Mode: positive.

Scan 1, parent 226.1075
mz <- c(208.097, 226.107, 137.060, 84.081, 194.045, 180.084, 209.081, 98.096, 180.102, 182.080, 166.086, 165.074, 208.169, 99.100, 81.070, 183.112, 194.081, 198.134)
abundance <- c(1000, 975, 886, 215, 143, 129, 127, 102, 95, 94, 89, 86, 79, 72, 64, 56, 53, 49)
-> Ion C11H16NO4+, likely [M+H]+ of C11H15NO4; structure open. Estimated probability 0.87. RT 3.1 min.
Assigned peaks: 226.107 precursor; 209.081 C11H13O4+; 208.097 C11H14NO3+; 194.081 C10H12NO3+; 180.102 C10H14NO2+; 166.086 C9H12NO2+; 137.060 C8H9O2+; 98.096 C6H12N+; 84.081 C5H10N+; 81.070 C6H9+

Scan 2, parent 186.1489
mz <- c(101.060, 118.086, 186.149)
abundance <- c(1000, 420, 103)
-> Composition C10H20NO2+; not identified further. Estimated probability 1.00. RT 3.1 min.
Assigned peaks: 186.149 precursor; 118.086 C5H12NO2+; 101.060 C5H9O2+

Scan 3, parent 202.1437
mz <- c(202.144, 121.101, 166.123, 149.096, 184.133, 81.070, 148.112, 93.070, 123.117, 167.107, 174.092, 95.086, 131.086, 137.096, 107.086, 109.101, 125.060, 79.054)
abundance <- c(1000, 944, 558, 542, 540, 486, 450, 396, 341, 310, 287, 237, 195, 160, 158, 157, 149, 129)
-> Ion C10H20NO3+, likely [M+H]+ of C10H19NO3; structure open. Estimated probability 0.93. RT 3.2 min.
Assigned peaks: 202.144 precursor; 184.133 C10H18NO2+; 167.107 C10H15O2+; 166.123 C10H16NO+; 149.096 C10H13O+; 148.112 C10H14N+; 137.096 C9H13O+; 131.086 C10H11+; 125.060 C7H9O2+; 123.117 C9H15+; 121.101 C9H13+; 109.101 C8H13+; 107.086 C8H11+; 95.086 C7H11+; 93.070 C7H9+; 81.070 C6H9+; 79.054 C6H7+

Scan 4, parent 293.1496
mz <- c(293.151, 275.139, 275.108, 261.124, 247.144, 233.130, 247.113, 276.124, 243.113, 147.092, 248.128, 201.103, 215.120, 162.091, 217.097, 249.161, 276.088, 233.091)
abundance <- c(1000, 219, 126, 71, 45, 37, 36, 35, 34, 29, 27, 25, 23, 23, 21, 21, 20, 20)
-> Composition C15H21N2O4+; not identified further. Estimated probability 1.00. RT 3.2 min.
Assigned peaks: 293.151 precursor; 276.124 C15H18NO4+; 275.139 C15H19N2O3+; 261.124 C14H17N2O3+; 248.128 C14H18NO3+; 247.144 C14H19N2O2+; 243.113 C14H15N2O2+; 233.091 C12H13N2O3+; 217.097 C12H13N2O2+; 201.103 C12H13N2O+; 162.091 C10H12NO+; 147.092 C9H11N2+

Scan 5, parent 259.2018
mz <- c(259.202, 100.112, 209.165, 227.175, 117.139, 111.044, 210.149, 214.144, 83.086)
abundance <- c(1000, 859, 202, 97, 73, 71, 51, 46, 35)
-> Ion C13H27N2O3+, likely [M+H]+ of C13H26N2O3; structure open. Likely class: Fatty Acyls. Estimated probability 0.99. RT 3.2 min.
Ranked candidates for C13H26N2O3 [M+H]+: 7-(6-aminohexylamino)-7-oxoheptanoic acid, NCCCCCCNC(=O)CCCCCC(=O)O 0.47; methyl 6-(6-aminohexylamino)-6-oxohexanoate, COC(=O)CCCCC(=O)NCCCCCCN 0.10; none of these 0.43
Assigned peaks: 259.202 precursor; 227.175 C12H23N2O2+; 214.144 C11H20NO3+; 210.149 C12H20NO2+; 209.165 C12H21N2O+; 117.139 C6H17N2+; 111.044 C6H7O2+; 100.112 C6H14N+; 83.086 C6H11+

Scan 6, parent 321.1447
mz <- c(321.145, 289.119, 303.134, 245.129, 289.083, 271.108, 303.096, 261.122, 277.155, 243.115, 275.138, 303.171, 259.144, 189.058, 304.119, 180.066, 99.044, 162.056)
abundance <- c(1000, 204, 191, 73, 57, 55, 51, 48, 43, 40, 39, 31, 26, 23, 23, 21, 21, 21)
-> Composition C16H21N2O5+; not identified further. Estimated probability 0.96. RT 3.2 min.
Assigned peaks: 321.145 precursor; 303.134 C16H19N2O4+; 289.119 C15H17N2O4+; 277.155 C15H21N2O3+; 271.108 C15H15N2O3+; 261.122 C14H17N2O3+; 259.144 C15H19N2O2+; 245.129 C14H17N2O2+; 180.066 C9H10NO3+; 162.056 C9H8NO2+; 99.044 C5H7O2+

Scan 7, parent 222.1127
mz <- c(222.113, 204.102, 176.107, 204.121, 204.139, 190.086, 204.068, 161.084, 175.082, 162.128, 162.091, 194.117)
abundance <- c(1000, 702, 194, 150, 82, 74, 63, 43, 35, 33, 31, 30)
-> Ion C12H16NO3+, likely [M+H]+ of C12H15NO3; structure open. Estimated probability 0.89. RT 3.2 min.
Assigned peaks: 222.113 precursor; 204.102 C12H14NO2+; 194.117 C11H16NO2+; 190.086 C11H12NO2+; 176.107 C11H14NO+; 162.091 C10H12NO+

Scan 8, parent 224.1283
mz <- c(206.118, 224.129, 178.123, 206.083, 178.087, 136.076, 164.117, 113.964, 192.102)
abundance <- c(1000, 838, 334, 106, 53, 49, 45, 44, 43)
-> Composition C12H18NO3+; not identified further. Possibly formed in the source. Estimated probability 1.00. RT 3.2 min.
Assigned peaks: 224.129 precursor; 206.118 C12H16NO2+; 192.102 C11H14NO2+; 178.123 C11H16NO+; 178.087 C10H12NO2+; 136.076 C8H10NO+

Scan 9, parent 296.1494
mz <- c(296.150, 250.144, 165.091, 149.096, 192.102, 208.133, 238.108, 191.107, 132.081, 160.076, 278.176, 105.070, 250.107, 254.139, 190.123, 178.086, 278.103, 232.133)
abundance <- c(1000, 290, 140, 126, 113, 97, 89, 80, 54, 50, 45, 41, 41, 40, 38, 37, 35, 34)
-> Ion C15H22NO5+, likely [M+H]+ of C15H21NO5; structure open. Estimated probability 0.89. RT 3.3 min.
Assigned peaks: 296.150 precursor; 254.139 C13H20NO4+; 250.144 C14H20NO3+; 250.107 C13H16NO4+; 238.108 C12H16NO4+; 232.133 C14H18NO2+; 208.133 C12H18NO2+; 192.102 C11H14NO2+; 191.107 C12H15O2+; 190.123 C12H16NO+; 178.086 C10H12NO2+; 165.091 C10H13O2+; 160.076 C10H10NO+; 149.096 C10H13O+; 132.081 C9H10N+; 105.070 C8H9+

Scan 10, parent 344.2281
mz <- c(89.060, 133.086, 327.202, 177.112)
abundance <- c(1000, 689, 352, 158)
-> C14H30O8, seen as [M+NH4]+; assigned to heptaethylene glycol, OCCOCCOCCOCCOCCOCCOCCO. Likely class: Organooxygen compounds. Estimated probability 0.96. RT 3.3 min.
Ranked candidates for C14H30O8 [M+NH4]+: heptaethylene glycol, OCCOCCOCCOCCOCCOCCOCCO 0.96; none of these 0.04
Assigned peaks: 327.202 C14H31O8+; 177.112 C8H17O4+ (piece *CCOCCOCCOCCO); 133.086 C6H13O3+ (piece *CCOCCOCCO); 89.060 C4H9O2+ (piece *CCOCCO)

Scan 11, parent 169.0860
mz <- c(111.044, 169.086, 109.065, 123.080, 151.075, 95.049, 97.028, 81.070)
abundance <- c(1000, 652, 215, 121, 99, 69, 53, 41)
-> Ion C9H13O3+, likely [M+H]+ of C9H12O3; structure open. Estimated probability 0.85. RT 3.3 min.
Assigned peaks: 169.086 precursor; 151.075 C9H11O2+; 123.080 C8H11O+; 111.044 C6H7O2+; 109.065 C7H9O+; 97.028 C5H5O2+; 95.049 C6H7O+; 81.070 C6H9+

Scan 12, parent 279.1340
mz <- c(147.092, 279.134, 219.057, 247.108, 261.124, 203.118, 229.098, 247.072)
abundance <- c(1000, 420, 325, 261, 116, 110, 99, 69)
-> Ion C14H19N2O4+, likely [M+H]+ of C14H18N2O4; structure open. Likely class: Nucleoside and nucleotide analogues. Estimated probability 0.96. RT 3.3 min.
Ranked candidates for C14H18N2O4 [M+H]+: alpha-ribazole, Cc1cc2ncn(C3OC(CO)C(O)C3O)c2cc1C 0.40; none of these 0.60
Assigned peaks: 279.134 precursor; 261.124 C14H17N2O3+; 247.108 C13H15N2O3+; 229.098 C13H13N2O2+; 203.118 C12H15N2O+; 147.092 C9H11N2+

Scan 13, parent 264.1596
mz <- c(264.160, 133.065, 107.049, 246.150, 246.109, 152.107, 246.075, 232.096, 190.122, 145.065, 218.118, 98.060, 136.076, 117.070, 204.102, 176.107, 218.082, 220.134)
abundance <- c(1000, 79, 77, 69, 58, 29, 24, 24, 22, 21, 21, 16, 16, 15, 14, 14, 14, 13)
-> Composition C15H22NO3+; not identified further. Estimated probability 1.00. RT 3.3 min.
Assigned peaks: 264.160 precursor; 220.134 C13H18NO2+; 218.118 C13H16NO2+; 204.102 C12H14NO2+; 190.122 C12H16NO+; 176.107 C11H14NO+; 152.107 C9H14NO+; 145.065 C10H9O+; 136.076 C8H10NO+; 133.065 C9H9O+; 117.070 C9H9+; 107.049 C7H7O+; 98.060 C5H8NO+

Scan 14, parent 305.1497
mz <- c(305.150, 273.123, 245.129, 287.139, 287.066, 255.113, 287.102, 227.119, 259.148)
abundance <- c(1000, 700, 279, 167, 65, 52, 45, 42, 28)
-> Composition C16H21N2O4+; not identified further. Estimated probability 1.00. RT 3.3 min.
Assigned peaks: 305.150 precursor; 287.139 C16H19N2O3+; 273.123 C15H17N2O3+; 255.113 C15H15N2O2+; 245.129 C14H17N2O2+

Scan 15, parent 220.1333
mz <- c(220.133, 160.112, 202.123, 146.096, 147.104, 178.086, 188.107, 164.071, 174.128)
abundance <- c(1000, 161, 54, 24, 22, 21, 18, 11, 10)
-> Composition C13H18NO2+; not identified further. Estimated probability 1.00. RT 3.4 min.
Assigned peaks: 220.133 precursor; 202.123 C13H16NO+; 188.107 C12H14NO+; 178.086 C10H12NO2+; 174.128 C12H16N+; 164.071 C9H10NO2+; 160.112 C11H14N+; 147.104 C10H13N+•; 146.096 C10H12N+

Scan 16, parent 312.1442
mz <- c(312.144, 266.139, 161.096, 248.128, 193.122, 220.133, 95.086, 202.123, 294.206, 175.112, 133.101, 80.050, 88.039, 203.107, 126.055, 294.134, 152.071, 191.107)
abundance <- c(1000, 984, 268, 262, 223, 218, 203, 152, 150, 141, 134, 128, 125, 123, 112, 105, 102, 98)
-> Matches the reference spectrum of 3-Pyrrolidineacetic acid, 2-carboxy-4-[(1Z,3E,5R)-5-carboxy-1-methyl-1,3-hexadien-1-yl]-, (2S,3S,4S)-. Formula C15H21NO6, ion [M+H]+, structure C(=CC(C)C(=O)O)C=C(C)C1CNC(C(=O)O)C1CC(=O)O. Isomers are not excluded. RT 3.4 min.
Assigned peaks: 312.144 precursor; 294.134 C15H20NO5+; 266.139 C14H20NO4+; 248.128 C14H18NO3+; 220.133 C13H18NO2+; 203.107 C13H15O2+; 202.123 C13H16NO+; 193.122 C12H17O2+; 191.107 C12H15O2+; 175.112 C12H15O+; 161.096 C11H13O+; 152.071 C8H10NO2+; 133.101 C10H13+; 126.055 C6H8NO2+; 95.086 C7H11+; 88.039 C3H6NO2+; 80.050 C5H6N+

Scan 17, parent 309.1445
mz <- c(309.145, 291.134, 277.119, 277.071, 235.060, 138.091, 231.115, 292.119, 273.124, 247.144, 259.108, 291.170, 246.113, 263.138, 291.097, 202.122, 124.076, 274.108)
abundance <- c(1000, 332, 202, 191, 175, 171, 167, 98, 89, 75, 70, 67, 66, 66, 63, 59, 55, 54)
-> Composition C15H21N2O5+; not identified further. Estimated probability 0.99. RT 3.4 min.
Assigned peaks: 309.145 precursor; 292.119 C15H18NO5+; 291.134 C15H19N2O4+; 277.119 C14H17N2O4+; 274.108 C15H16NO4+; 273.124 C15H17N2O3+; 259.108 C14H15N2O3+; 247.144 C14H19N2O2+; 246.113 C14H16NO3+; 235.060 C12H11O5+; 202.122 C13H16NO+; 138.091 C8H12NO+; 124.076 C7H10NO+

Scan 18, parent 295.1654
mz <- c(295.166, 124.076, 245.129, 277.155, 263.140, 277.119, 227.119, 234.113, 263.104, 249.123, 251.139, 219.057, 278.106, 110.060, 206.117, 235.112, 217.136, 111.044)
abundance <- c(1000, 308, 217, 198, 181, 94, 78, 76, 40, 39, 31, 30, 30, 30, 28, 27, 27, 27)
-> Ion formula probably C15H23N2O4+. Estimated probability 0.84. RT 3.4 min.
Assigned peaks: 295.166 precursor; 277.155 C15H21N2O3+; 263.140 C14H19N2O3+; 251.139 C13H19N2O3+; 249.123 C13H17N2O3+; 245.129 C14H17N2O2+; 234.113 C13H16NO3+; 227.119 C14H15N2O+; 206.117 C12H16NO2+; 124.076 C7H10NO+; 111.044 C6H7O2+; 110.060 C6H8NO+

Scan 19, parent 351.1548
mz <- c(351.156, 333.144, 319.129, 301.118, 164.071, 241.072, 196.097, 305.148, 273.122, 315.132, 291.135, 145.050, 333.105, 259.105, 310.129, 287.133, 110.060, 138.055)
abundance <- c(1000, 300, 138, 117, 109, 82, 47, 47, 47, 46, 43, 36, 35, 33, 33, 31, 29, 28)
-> Ion C17H23N2O6+, likely [M+H]+ of C17H22N2O6; structure open. Estimated probability 0.70. RT 3.4 min.
Assigned peaks: 351.156 precursor; 333.144 C17H21N2O5+; 319.129 C16H19N2O5+; 310.129 C15H20NO6+; 301.118 C16H17N2O4+; 291.135 C15H19N2O4+; 259.105 C11H17NO6+•; 241.072 C11H13O6+; 196.097 C10H14NO3+; 164.071 C9H10NO2+; 145.050 C6H9O4+; 138.055 C7H8NO2+; 110.060 C6H8NO+

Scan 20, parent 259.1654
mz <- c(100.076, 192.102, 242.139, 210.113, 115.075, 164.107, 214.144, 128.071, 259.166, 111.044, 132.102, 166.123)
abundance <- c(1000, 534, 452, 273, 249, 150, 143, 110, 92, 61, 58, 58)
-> Ion C12H23N2O4+, likely [M+H]+ of C12H22N2O4; structure open. Estimated probability 0.81. RT 3.5 min.
Assigned peaks: 259.166 precursor; 242.139 C12H20NO4+; 214.144 C11H20NO3+; 210.113 C11H16NO3+; 192.102 C11H14NO2+; 166.123 C10H16NO+; 164.107 C10H14NO+; 132.102 C6H14NO2+; 128.071 C6H10NO2+; 115.075 C6H11O2+; 111.044 C6H7O2+; 100.076 C5H10NO+

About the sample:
Source given for the study: environmental samples
Acquired on: Q Exactive
This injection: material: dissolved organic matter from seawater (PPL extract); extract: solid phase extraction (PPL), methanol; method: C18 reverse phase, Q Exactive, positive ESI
Project: Lab ETNP 2017 and 2018
Repository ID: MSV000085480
